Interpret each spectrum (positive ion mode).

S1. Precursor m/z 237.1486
strong (>30%): 177.128 [C12H17O+ (C2H4O2 lost)] 191.143 [C13H19O+ (CH2O2 lost)] 219.138 [C14H19O2+ (H2O lost)] 237.149 [C14H21O3+ precursor]
medium (5-30%): 149.133 [C11H17+ (C3H4O3 lost)] 159.117 [C12H15+ (C2H6O3 lost)] 165.055 173.133 [C13H17+ (CH2O2 + H2O lost)] 191.107 [C12H15O2+ (C2H6O lost)] 194.097
Identity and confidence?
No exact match. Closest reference: parthenolide, C=C1C(=O)OC2C1CCC(C)=CCCC1(C)OC21 ([M+H]+ 249.1485), shifted by -12.0000 (-C). So [M+H]+ of C14H20O3. Treat the relationship as a lead only. tR 15.2 min.

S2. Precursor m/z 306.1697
strong (>30%): 147.117 [C11H15+] 154.050 [C7H8NO3+] 242.154 [C16H20NO+ (CH2O2 + H2O lost)] 288.159 [C17H22NO3+ (H2O lost)]
medium (5-30%): 133.101 [C10H13+] 135.117 [C10H15+] 168.066 [C8H10NO3+] 185.133 [C14H17+] 204.038 260.164 [C16H22NO2+ (CH2O2 lost)]
What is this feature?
C17H24NO4+; most likely C17H23NO4 as [M+H]+. No structure assigned. Confidence 0.85. tR 15.3 min.

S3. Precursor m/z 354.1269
strong (>30%): 253.080 [C15H13N2S+] 354.127 [C19H20N3O2S+ precursor]
medium (5-30%): 84.081 [C5H10N+] 210.038 [C13H8NS+] 221.108 [C15H13N2+] 279.095 [C17H15N2S+ (C2H5NO2 lost)] 306.160 [C19H20N3O+ (OS lost)]
weak (<5%): 59.049 [C3H7O+] 274.144 312.117
What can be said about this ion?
C19H20N3O2S+; most likely C19H19N3O2S as [M+H]+. No structure assigned. Confidence 0.95. tR 15.3 min.
Ranked candidates for C19H19N3O2S [M+H]+: O=C(O)CN1CCN(C2=Nc3ccccc3Sc3ccccc32)CC1 (in silico) (0.22) | not listed (0.78)

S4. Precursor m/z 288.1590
strong (>30%): 147.117 [C11H15+] 242.154 [C16H20NO+ (CH2O2 lost)] 288.159 [C17H22NO3+ precursor]
medium (5-30%): 105.070 [C8H9+] 133.101 [C10H13+] 135.117 [C10H15+] 145.101 [C11H13+] 154.050 [C7H8NO3+] 185.133 [C14H17+] 200.107 [C13H14NO+ (C4H8O2 lost)]
What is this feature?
Composition C17H22NO3+; not identified further. Confidence 1.00. May be an in-source fragment of S2. tR 15.3 min.

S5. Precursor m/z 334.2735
strong (>30%): 334.274 [C21H36NO2+ precursor]
medium (5-30%): 58.065 [C3H8N+] 91.054 [C7H7+] 242.212 [C14H28NO2+ (C7H8 lost)]
weak (<5%): 288.197 316.154 316.190
What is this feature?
C21H36NO2+; most likely C21H36NO2 as [M]+. No structure assigned. Confidence 0.98. tR 15.5 min.
Ranked candidates for C21H36NO2 [M]+: C[N+](C)(CCCCCCCCCCCC(=O)O)Cc1ccccc1 (in silico) (0.20) | not listed (0.80)

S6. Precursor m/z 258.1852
strong (>30%): 147.117 [C11H15+] 258.185 [C17H24NO+ precursor]
medium (5-30%): 105.070 [C8H9+] 112.076 [C6H10NO+] 124.076 [C7H10NO+] 216.139 [C14H18NO+ (C3H6 lost)]
weak (<5%): 119.086 [C9H11+] 164.107 [C10H14NO+ (C7H10 lost)] 183.117 188.107 [C12H14NO+ (C5H10 lost)]
Identity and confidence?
Composition C17H24NO+; not identified further. Confidence 0.95. tR 15.5 min.

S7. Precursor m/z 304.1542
strong (>30%): 145.101 [C11H13+] 240.138 [C16H18NO+ (CH2O2 + H2O lost)] 258.149 [C16H20NO2+ (CH2O2 lost)] 286.144 [C17H20NO3+ (H2O lost)] 304.154 [C17H22NO4+ precursor]
medium (5-30%): 112.040 [C5H6NO2+] 140.034 [C6H6NO3+] 183.117 [C14H15+] 229.122 [C15H17O2+ (C2H5NO2 lost)] 246.113 [C14H16NO3+ (C3H6O lost)]
Which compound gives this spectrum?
Composition C17H22NO4+; not identified further. Confidence 1.00. tR 15.6 min.

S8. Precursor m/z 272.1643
strong (>30%): 147.117 [C11H15+] 272.165 [C17H22NO2+ precursor]
medium (5-30%): 105.070 [C8H9+] 126.055 [C6H8NO2+] 138.055 [C7H8NO2+] 202.086 [C12H12NO2+ (C5H10 lost)] 230.118 [C14H16NO2+ (C3H6 lost)]
weak (<5%): 119.086 [C9H11+] 121.101 178.086
What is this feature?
Composition C17H22NO2+; not identified further. Confidence 0.99. tR 15.6 min.

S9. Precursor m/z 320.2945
strong (>30%): 320.295 [C21H38NO+ precursor]
medium (5-30%): 58.065 [C3H8N+] 91.054 [C7H7+] 228.232 [C14H30NO+ (C7H8 lost)]
weak (<5%): 212.237 [C14H30N+] 228.101 274.144 292.154 302.141 302.176
Annotation?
C21H38NO+; most likely C21H38NO as [M]+. No structure assigned. Confidence 0.91. tR 15.6 min.
Ranked candidates for C21H38NO [M]+: benzyl-(12-hydroxydodecyl)-dimethylazanium, C[N+](C)(CCCCCCCCCCCCO)Cc1ccccc1 (0.48) | benzyl-(2-hydroxydodecyl)-dimethylazanium, CCCCCCCCCCC(O)C[N+](C)(C)Cc1ccccc1 (0.12) | benzyl-(11-hydroxydodecyl)-dimethylazanium, CC(O)CCCCCCCCCC[N+](C)(C)Cc1ccccc1 (0.10) | not listed (0.30)

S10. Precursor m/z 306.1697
strong (>30%): 260.165 [C16H22NO2+ (CH2O2 lost)] 306.170 [C17H24NO4+ precursor]
medium (5-30%): 105.070 [C8H9+] 147.117 [C11H15+] 242.154 [C16H20NO+ (CH2O2 + H2O lost)] 288.159 [C17H22NO3+ (H2O lost)]
weak (<5%): 168.066 202.122 248.128
Annotation?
C17H24NO4+; most likely C17H23NO4 as [M+H]+. No structure assigned. Confidence 0.74. tR 15.7 min.

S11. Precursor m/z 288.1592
strong (>30%): 147.117 [C11H15+] 242.154 [C16H20NO+ (CH2O2 lost)] 288.159 [C17H22NO3+ precursor]
medium (5-30%): 96.045 [C5H6NO+] 105.070 [C8H9+] 142.050 [C6H8NO3+] 145.101 [C11H13+]
weak (<5%): 140.034 [C6H6NO3+] 214.159 [C15H20N+ (C2H2O3 lost)] 270.147
What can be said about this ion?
C17H22NO3+; most likely C17H21NO3 as [M+H]+. No structure assigned. Confidence 0.81. tR 16.2 min.

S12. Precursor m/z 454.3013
strong (>30%): 59.049 [C3H7O+] 131.070 [C6H11O3+]
medium (5-30%): 103.076 [C5H11O2+] 115.076 [C6H11O2+] 117.091 [C6H13O2+]
weak (<5%): 57.034 97.065
Annotation?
Ion formula probably C21H44NO9+. Confidence 0.64. tR 16.5 min.

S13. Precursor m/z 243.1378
strong (>30%): 243.138 [C16H19O2+ precursor]
medium (5-30%): 157.101 [C12H13+ (C4H6O2 lost)] 169.101 [C13H13+ (C3H6O2 lost)] 183.117 [C14H15+ (C2H4O2 lost)] 197.133 [C15H17+ (CH2O2 lost)] 201.127 [C14H17O+ (C2H2O lost)] 215.143 [C15H19O+ (CO lost)] 225.128 [C16H17O+ (H2O lost)] 225.164
weak (<5%): 225.091
What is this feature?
Composition C16H19O2+; not identified further. Confidence 1.00. tR 16.8 min.

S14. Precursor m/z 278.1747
strong (>30%): 140.071 [C7H10NO2+] 142.050 [C6H8NO3+] 278.175 [C16H24NO3+ precursor]
medium (5-30%): 81.070 [C6H9+] 88.040 [C3H6NO2+] 95.086 [C7H11+] 109.101 [C8H13+] 232.169 [C15H22NO+ (CH2O2 lost)] 250.180 [C15H24NO2+ (CO lost)] 260.163
Annotation?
Composition C16H24NO3+; not identified further. Confidence 0.98. tR 17.2 min.

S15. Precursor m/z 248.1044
strong (>30%): 156.081 [C11H10N+ (C4H5NaO lost)]
medium (5-30%): 160.121 188.152 202.123 202.168 206.163 230.097 230.163 234.121 248.105 [C15H15NNaO+ precursor]
Annotation?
C15H15NNaO+; most likely C15H15NO as [M+Na]+. No structure assigned. Another ion of the same compound would help confirm this. Confidence 0.92. tR 17.3 min.

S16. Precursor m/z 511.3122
strong (>30%): 59.049 [C3H7O+] 131.071 [C6H11O3+]
medium (5-30%): 103.076 [C5H11O2+] 117.091 [C6H13O2+]
weak (<5%): 57.034 85.065 89.060 107.086 115.076 251.066
What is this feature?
Composition C24H47O11+; not identified further. Confidence 0.98. tR 17.3 min.

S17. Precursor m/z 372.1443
strong (>30%): 149.024 [C8H5O3+] 207.029 [C10H7O5+]
medium (5-30%): 166.123 [C10H16NO+] 239.055 [C11H11O6+] 240.102 [C15H14NO2+] 268.097 [C16H14NO3+] 296.128 [C18H18NO3+ (C2H4O3 lost)] 314.139 [C18H20NO4+ (C2H2O2 lost)] 372.149 [C20H22NO6+ precursor]
weak (<5%): 143.086 [C11H11+]
Annotation?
Composition C20H22NO6+; not identified further. Confidence 0.97. tR 17.4 min.

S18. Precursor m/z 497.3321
strong (>30%): 59.049 [C3H7O+] 131.070 [C6H11O3+]
medium (5-30%): 103.076 [C5H11O2+] 117.091 [C6H13O2+]
weak (<5%): 57.034 85.065
What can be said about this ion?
Composition C24H49O10+; not identified further. Confidence 0.97. tR 17.5 min.

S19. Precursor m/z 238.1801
strong (>30%): 164.107 [C10H14NO+ (C4H10O lost)] 220.170 [C14H22NO+ (H2O lost)]
medium (5-30%): 57.070 [C4H9+] 136.076 [C8H10NO+] 238.180 [C14H24NO2+ precursor]
weak (<5%): 150.092 [C9H12NO+ (C5H12O lost)] 182.082
Best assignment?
C14H24NO2+; most likely C14H23NO2 as [M+H]+. No structure assigned. Confidence 0.99. tR 17.5 min.

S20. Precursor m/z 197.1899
strong (>30%): 57.070 [C4H9+] 69.070 [C5H9+] 83.086 [C6H11+] 97.101 [C7H13+] 109.101 [C8H13+ (C5H12O lost)] 123.117 [C9H15+ (C4H10O lost)] 197.190 [C13H25O+ precursor]
medium (5-30%): 71.086 [C5H11+] 155.086 169.101
Which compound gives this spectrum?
Composition C13H25O+; not identified further. Confidence 1.00. tR 18.2 min.

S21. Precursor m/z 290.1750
strong (>30%): 244.170 [C16H22NO+ (CH2O2 lost)]
medium (5-30%): 122.060 [C7H8NO+] 135.117 [C10H15+] 154.050 [C7H8NO3+] 168.066 [C8H10NO3+] 187.148 [C14H19+] 216.175 [C15H22N+ (C2H2O3 lost)] 290.175 [C17H24NO3+ precursor]
weak (<5%): 202.123 [C13H16NO+ (C4H8O2 lost)] 215.143 [C15H19O+ (C2H5NO2 lost)]
What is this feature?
Composition C17H24NO3+; not identified further. Confidence 1.00. tR 18.2 min.

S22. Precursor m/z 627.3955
strong (>30%): 59.049 [C3H7O+] 131.070 [C6H11O3+]
medium (5-30%): 89.060 [C4H9O2+] 103.076 [C5H11O2+] 117.091 [C6H13O2+]
weak (<5%): 57.034 87.044 [C4H7O2+] 115.075
Which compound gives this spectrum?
Composition C30H59O13+; not identified further. Confidence 0.91. tR 18.2 min.

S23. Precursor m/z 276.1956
strong (>30%): 140.071 [C7H10NO2+] 149.133 [C11H17+] 276.195 [C17H26NO2+ precursor]
medium (5-30%): 95.085 [C7H11+] 107.086 [C8H11+] 121.101 [C9H13+] 123.117 [C9H15+] 126.055 [C6H8NO2+] 220.132 233.141
What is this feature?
Composition C17H26NO2+; not identified further. Confidence 0.96. tR 18.4 min.

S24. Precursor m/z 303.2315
strong (>30%): 219.175 [C15H23O+ (C5H8O lost)] 303.232 [C20H31O2+ precursor]
medium (5-30%): 95.086 [C7H11+] 107.086 [C8H11+] 109.101 [C8H13+] 121.101 [C9H13+] 133.101 [C10H13+] 147.117 [C11H15+] 261.185 [C17H25O2+ (C3H6 lost)] 285.221 [C20H29O+ (H2O lost)]
What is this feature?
Composition C20H31O2+; not identified further. Confidence 1.00. tR 18.4 min.

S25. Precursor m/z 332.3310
strong (>30%): 332.332 [C23H42N+ precursor]
medium (5-30%): 58.065 [C3H8N+] 91.054 [C7H7+] 122.081 240.269 [C16H34N+ (C7H8 lost)]
weak (<5%): 56.050 57.070 71.086 74.060 85.101
Which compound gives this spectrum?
Composition C23H42N+; not identified further. Confidence 1.00. tR 18.5 min.

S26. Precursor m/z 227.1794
strong (>30%): 227.180 [C17H23+ precursor]
medium (5-30%): 157.101 [C12H13+ (C5H10 lost)]
weak (<5%): 90.977 143.086 [C11H11+ (C6H12 lost)] 171.117 [C13H15+ (C4H8 lost)] 185.096 185.133 [C14H17+ (C3H6 lost)] 199.148 [C15H19+ (C2H4 lost)] 209.133 212.156
What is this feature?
Composition C17H23+; not identified further. Confidence 0.98. tR 18.6 min.

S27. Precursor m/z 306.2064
strong (>30%): 134.071 243.175 [C17H23O+ (CH5NO2 lost)] 306.209 [C18H28NO3+ precursor]
medium (5-30%): 71.049 [C4H7O+] 81.070 [C6H9+] 95.086 [C7H11+] 219.102 [C13H15O3+ (C5H13N lost)] 259.170 [C17H23O2+ (CH5NO lost)] 260.201 [C17H26NO+ (CH2O2 lost)] 288.197 [C18H26NO2+ (H2O lost)]
Annotation?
Composition C18H28NO3+; not identified further. Confidence 0.93. tR 18.8 min.

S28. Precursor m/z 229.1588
strong (>30%): 147.081 [C10H11O+ (C6H10 lost)] 229.159 [C16H21O+ precursor]
medium (5-30%): 81.070 [C6H9+] 95.086 [C7H11+] 159.081 [C11H11O+ (C5H10 lost)] 159.117 [C12H15+ (C4H6O lost)] 173.097 [C12H13O+ (C4H8 lost)] 173.133 [C13H17+ (C3H4O lost)] 183.117 [C14H15+ (C2H6O lost)] 211.149 [C16H19+ (H2O lost)]
Which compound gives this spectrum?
Composition C16H21O+; not identified further. Confidence 1.00. tR 18.9 min.

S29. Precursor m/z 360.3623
strong (>30%): 360.363 [C25H46N+ precursor]
medium (5-30%): 58.065 [C3H8N+] 91.054 [C7H7+] 268.300 [C18H38N+ (C7H8 lost)]
weak (<5%): 297.185 342.211
Annotation?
Cetalkonium, CCCCCCCCCCCCCCCC[N+](C)(C)Cc1ccccc1 or a close isomer (C25H46N, [M]+). Confidence 0.97. tR 19.0 min.
Ranked candidates for C25H46N [M]+: Cetalkonium, CCCCCCCCCCCCCCCC[N+](C)(C)Cc1ccccc1 (0.97) | not listed (0.03)

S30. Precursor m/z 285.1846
strong (>30%): 285.184 [C19H25O2+ precursor]
medium (5-30%): 95.086 [C7H11+] 109.101 [C8H13+] 197.133 [C15H17+ (C4H8O2 lost)] 203.107 [C13H15O2+ (C6H10 lost)] 215.107 [C14H15O2+ (C5H10 lost)] 225.164 [C17H21+ (C2H4O2 lost)] 229.122 [C15H17O2+ (C4H8 lost)] 239.180 [C18H23+ (CH2O2 lost)] 267.175 [C19H23O+ (H2O lost)]
Best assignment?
Composition C19H25O2+; not identified further. Confidence 1.00. tR 19.1 min.

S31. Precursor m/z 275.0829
strong (>30%): 138.995 [C7H4ClO+] 233.037 [C13H10ClO2+ (C3H6 lost)]
medium (5-30%): 121.029 [C7H5O2+] 275.084 [C16H16ClO2+ precursor]
weak (<5%): 109.101 121.101 159.117 215.180 229.196 257.179
Best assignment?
C16H16ClO2+; most likely C16H15ClO2 as [M+H]+. No structure assigned. Confidence 0.96. tR 19.5 min.
Ranked candidates for C16H15ClO2 [M+H]+: (4-chlorophenyl)-(4-propan-2-yloxyphenyl)methanone, CC(C)Oc1ccc(C(=O)c2ccc(Cl)cc2)cc1 (0.30) | (3-chlorophenyl)-(4-propan-2-yloxyphenyl)methanone, CC(C)Oc1ccc(C(=O)c2cccc(Cl)c2)cc1 (0.24) | (2-chlorophenyl)-(4-propan-2-yloxyphenyl)methanone, CC(C)Oc1ccc(C(=O)c2ccccc2Cl)cc1 (0.12) | not listed (0.34)

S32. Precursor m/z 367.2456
strong (>30%): 197.115 [C9H18NaO3+] 367.246 [C19H36NaO5+ precursor]
medium (5-30%): 183.099 [C8H16NaO3+] 195.100 [C9H16NaO3+] 349.219
weak (<5%): 83.086 [C6H11+] 95.086 [C7H11+] 109.101 [C8H13+] 123.117 [C9H15+] 349.179
What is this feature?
C19H36NaO5+; most likely C19H36O5 as [M+Na]+. No structure assigned. Confidence 0.90. tR 19.6 min.

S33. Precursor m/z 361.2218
strong (>30%): 129.018 [C5H5O4+] 185.081 [C9H13O4+]
medium (5-30%): 73.065 [C4H9O+] 157.013 [C6H5O5+] 361.217
weak (<5%): 57.070 62.982 329.209 343.168 343.225
Identity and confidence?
Composition C18H33O7+; not identified further. Confidence 0.99. tR 19.7 min.

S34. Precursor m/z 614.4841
strong (>30%): 59.049 [C3H7O+]
medium (5-30%): 57.070 [C4H9+] 115.112 [C7H15O+] 117.091 [C6H13O2+] 173.154 [C10H21O2+]
weak (<5%): 57.034 89.060 [C4H9O2+]
Annotation?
C31H68NO10+; most likely C31H64O10 as [M+NH4]+. No structure assigned. Confidence 0.95. tR 20.0 min.
Ranked candidates for C31H64O10 [M+NH4]+: CCCCOCC(C)OCC(C)OCC(C)OCC(C)OCC(C)OCC(C)OCC(C)OCC(C)OCC(C)O (0.46) | CCCCOC(C)COC(C)COC(C)COC(C)COC(C)COC(C)COC(C)COC(C)COC(C)CO (0.09) | not listed (0.45)

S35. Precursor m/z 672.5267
strong (>30%): 59.049 [C3H7O+]
medium (5-30%): 57.070 [C4H9+] 89.060 [C4H9O2+] 115.112 [C7H15O+] 117.091 [C6H13O2+] 173.154 [C10H21O2+]
weak (<5%): 57.034 133.086
Identity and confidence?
C34H74NO11+; most likely C34H70O11 as [M+NH4]+. No structure assigned. Confidence 0.99. tR 20.2 min.
Ranked candidates for C34H70O11 [M+NH4]+: CCCCOC(C)COC(C)COC(C)COC(C)COC(C)COC(C)COC(C)COC(C)COC(C)COC(C)CO (0.20) | CCCCOCC(C)OCC(C)OCC(C)OCC(C)OCC(C)OCC(C)OCC(C)OCC(C)OCC(C)OCC(C)O (in silico) (0.18) | not listed (0.62)

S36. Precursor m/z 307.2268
strong (>30%): 109.065 [C7H9O+] 251.164 [C15H23O3+ (C4H8 lost)] 289.216 [C19H29O2+ (H2O lost)] 307.227 [C19H31O3+ precursor]
medium (5-30%): 69.070 [C5H9+] 81.070 [C6H9+] 95.086 [C7H11+] 97.065 [C6H9O+] 165.128 [C11H17O+] 203.021
What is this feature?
Composition C19H31O3+; not identified further. Confidence 1.00. tR 20.3 min.

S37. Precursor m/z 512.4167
strong (>30%): 89.060 [C4H9O2+] 133.086 [C6H13O3+]
medium (5-30%): 177.112 [C8H17O4+]
weak (<5%): 57.070 59.049 71.086 85.101 [C6H13+] 87.044 283.176 327.202
Which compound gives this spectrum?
C26H58NO8+; most likely C26H54O8 as [M+NH4]+. No structure assigned. Confidence 0.94. tR 20.5 min.
Ranked candidates for C26H54O8 [M+NH4]+: Dodecylheptaglycol, CCCCCCCCCCCCOCCOCCOCCOCCOCCOCCOCCO (0.32) | CCCCCCCCCCC(C)OCCOCCOCCOCCOCCOCCOCCO (in silico) (0.04) | not listed (0.64)

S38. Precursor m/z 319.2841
strong (>30%): 67.054 [C5H7+] 81.070 [C6H9+] 95.086 [C7H11+] 109.101 [C8H13+] 123.117 [C9H15+]
medium (5-30%): 69.070 [C5H9+] 83.086 [C6H11+] 135.117 [C10H15+] 137.133 [C10H17+] 301.289
Annotation?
C18H39O4+; most likely C18H38O4 as [M+H]+. No structure assigned. Confidence 0.82. tR 20.6 min.

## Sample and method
Acquired on: Q Exactive HF
Preparation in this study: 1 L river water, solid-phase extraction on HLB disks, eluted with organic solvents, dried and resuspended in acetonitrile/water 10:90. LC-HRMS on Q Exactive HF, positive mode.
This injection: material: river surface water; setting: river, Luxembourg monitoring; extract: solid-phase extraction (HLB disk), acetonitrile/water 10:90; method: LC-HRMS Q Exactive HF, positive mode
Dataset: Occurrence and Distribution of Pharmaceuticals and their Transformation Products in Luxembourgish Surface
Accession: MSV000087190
